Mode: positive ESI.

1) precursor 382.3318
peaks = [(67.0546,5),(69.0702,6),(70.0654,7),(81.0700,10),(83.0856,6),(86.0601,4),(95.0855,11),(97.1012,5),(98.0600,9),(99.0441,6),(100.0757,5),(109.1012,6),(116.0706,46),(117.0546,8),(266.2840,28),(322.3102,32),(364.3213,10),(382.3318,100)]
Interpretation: Peaks explained: 364.3213 C23H42NO2+, 322.3102 C21H40NO+, 266.2840 C18H36N+, 116.0706 C5H10NO2+, 95.0855 C7H11+, 81.0700 C6H9+. Ion formula C23H44NO3+; adduct and structure open. Estimated probability 0.98. RT 454 s.

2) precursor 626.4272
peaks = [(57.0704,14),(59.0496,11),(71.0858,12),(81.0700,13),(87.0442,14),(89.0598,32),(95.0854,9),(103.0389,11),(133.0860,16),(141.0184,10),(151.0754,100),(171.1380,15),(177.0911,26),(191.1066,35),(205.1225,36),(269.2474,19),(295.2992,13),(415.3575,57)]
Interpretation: Ion C34H60NO9+, likely [M+NH4]+ of C34H56O9; structure open. Class: Prenol lipids. Estimated probability 0.98. RT 455 s.

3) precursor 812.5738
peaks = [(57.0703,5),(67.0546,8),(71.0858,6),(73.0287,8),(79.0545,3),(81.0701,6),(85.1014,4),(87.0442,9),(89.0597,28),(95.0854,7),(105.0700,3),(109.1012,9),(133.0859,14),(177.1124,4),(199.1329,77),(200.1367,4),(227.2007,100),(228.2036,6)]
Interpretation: Fragment formulas: 227.2007 C14H27O2+, 199.1329 C11H19O3+, 109.1012 C8H13+, 89.0597 C4H9O2+, 87.0442 C4H7O2+, 67.0546 C5H7+. Ion C41H82NO14+, likely [M+NH4]+ of C41H78O14; structure open. Estimated probability 0.93. RT 467 s.

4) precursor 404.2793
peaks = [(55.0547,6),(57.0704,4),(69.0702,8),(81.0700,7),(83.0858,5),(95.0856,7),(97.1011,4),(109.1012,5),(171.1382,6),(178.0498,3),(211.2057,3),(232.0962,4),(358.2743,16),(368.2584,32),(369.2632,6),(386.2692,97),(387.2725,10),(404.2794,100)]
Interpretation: Peaks explained: 386.2692 C24H36NO3+, 368.2584 C24H34NO2+, 358.2743 C23H36NO2+, 95.0856 C7H11+, 81.0700 C6H9+, 69.0702 C5H9+. Ion C24H38NO4+, likely [M+H]+ of C24H37NO4; structure open. Estimated probability 0.82. RT 471 s.

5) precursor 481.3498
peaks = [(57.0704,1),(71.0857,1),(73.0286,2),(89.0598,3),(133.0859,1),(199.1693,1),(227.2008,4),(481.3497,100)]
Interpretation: Ion C26H50NaO6+, likely [M+Na]+ of C26H50O6; structure open. Class: Fatty Acyls. Another ion of the same compound would help confirm this. Estimated probability 0.91. RT 491 s.

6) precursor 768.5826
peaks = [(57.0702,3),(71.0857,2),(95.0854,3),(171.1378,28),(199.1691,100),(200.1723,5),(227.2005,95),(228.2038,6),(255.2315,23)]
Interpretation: Fragment formulas: 227.2005 C14H27O2+, 199.1691 C12H23O2+. Ion C40H82NO12+, likely [M+NH4]+ of C40H78O12; structure open. Class: Glycerolipids. Estimated probability 0.99. RT 538 s.
Possible structures for C40H78O12 [M+NH4]+ (probability): 44% CCCCCCCCCCCC(=O)OCCOCCOCCOCCOCCOCCOCCOCCOCCOC(=O)CCCCCCCCC; 8% CCCCCCCCCCCCCC(=O)OCCOCCOCCOCCOCCOCCOCCOCCOCCOC(=O)CCCCCCC (in silico); 48% something else

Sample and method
Sample origin: Homo sapiens
Mass spectrometer: Q Exactive
Study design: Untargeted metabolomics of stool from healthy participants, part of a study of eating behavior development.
Extract: ethanol-water (9:1)
Method: C18 RP-UHPLC, Q Exactive, positive mode
Clinical group: healthy
Material: stool
Project: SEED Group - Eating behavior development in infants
